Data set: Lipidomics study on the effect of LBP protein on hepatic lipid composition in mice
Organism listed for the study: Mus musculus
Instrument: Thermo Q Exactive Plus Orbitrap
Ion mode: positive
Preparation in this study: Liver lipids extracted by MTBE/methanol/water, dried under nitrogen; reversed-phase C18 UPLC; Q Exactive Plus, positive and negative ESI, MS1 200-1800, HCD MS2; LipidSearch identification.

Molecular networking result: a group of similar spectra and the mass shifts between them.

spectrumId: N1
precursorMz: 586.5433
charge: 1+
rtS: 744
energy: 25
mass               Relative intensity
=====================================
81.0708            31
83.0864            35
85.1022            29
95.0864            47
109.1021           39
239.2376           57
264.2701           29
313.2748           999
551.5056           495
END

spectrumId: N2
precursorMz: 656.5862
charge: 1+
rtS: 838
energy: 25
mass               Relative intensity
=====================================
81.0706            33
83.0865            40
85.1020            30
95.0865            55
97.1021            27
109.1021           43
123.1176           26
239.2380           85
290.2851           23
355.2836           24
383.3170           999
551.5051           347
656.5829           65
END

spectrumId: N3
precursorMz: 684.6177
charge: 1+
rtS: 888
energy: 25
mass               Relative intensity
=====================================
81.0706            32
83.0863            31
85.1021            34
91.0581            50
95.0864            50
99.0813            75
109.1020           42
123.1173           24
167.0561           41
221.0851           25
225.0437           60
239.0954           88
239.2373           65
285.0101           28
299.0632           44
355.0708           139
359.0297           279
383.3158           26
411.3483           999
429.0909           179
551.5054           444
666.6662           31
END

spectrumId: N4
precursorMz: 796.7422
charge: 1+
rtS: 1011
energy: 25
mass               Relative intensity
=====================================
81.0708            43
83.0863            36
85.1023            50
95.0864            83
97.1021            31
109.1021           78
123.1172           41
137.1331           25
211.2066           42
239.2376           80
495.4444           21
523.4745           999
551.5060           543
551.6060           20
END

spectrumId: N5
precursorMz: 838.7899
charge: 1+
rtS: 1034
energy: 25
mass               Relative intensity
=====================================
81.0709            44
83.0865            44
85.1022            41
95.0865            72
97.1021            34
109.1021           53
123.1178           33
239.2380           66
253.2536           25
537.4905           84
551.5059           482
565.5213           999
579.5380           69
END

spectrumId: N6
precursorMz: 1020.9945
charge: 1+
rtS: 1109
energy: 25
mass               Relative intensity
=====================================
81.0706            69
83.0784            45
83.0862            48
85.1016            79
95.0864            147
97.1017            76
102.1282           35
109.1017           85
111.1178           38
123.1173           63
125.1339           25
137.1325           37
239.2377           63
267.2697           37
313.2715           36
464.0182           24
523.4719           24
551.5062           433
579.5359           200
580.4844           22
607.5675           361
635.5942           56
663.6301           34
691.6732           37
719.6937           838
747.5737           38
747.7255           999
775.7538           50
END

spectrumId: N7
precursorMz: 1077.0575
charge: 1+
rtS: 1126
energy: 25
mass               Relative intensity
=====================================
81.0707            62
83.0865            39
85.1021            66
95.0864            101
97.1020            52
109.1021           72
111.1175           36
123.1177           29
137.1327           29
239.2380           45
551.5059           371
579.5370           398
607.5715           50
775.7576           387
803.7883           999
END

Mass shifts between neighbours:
N5 - N4: 42.0477 (+C3H6)
N4 - N2: 140.1560 (+C10H20)
N4 - N1: 210.1989 (+C14H26O)
N4 - N3: 112.1245 (+C8H16)
N7 - N5: 238.2676 (+C17H34)
N7 - N6: 56.0630 (+C4H8)

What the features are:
N4: Level 3: TG 46:0 | C49H94O6 | [M+NH4]+.
N5: Level 3: TG 49:0 | C52H100O6 | [M+NH4]+.
N2: C39H78NO6+; most likely C39H74O6 as [M+NH4]+. No structure assigned. Likely class: Glycerolipids.
N1: [M+NH4]+ of DG 16:0_16:0, C35H68O5 (rule-based lipid annotation).
N3: Lipid: TG 38:0 (C41H78O6, [M+NH4]+).
N7: Fragment formulas: 803.7883 C53H103O4+, 775.7576 C51H99O4+. C69H138NO6+; most likely C69H134O6 as [M+NH4]+. No structure assigned. Likely class: Glycerolipids.
N6: Level 3: TG 62:0 | C65H126O6 | [M+NH4]+.
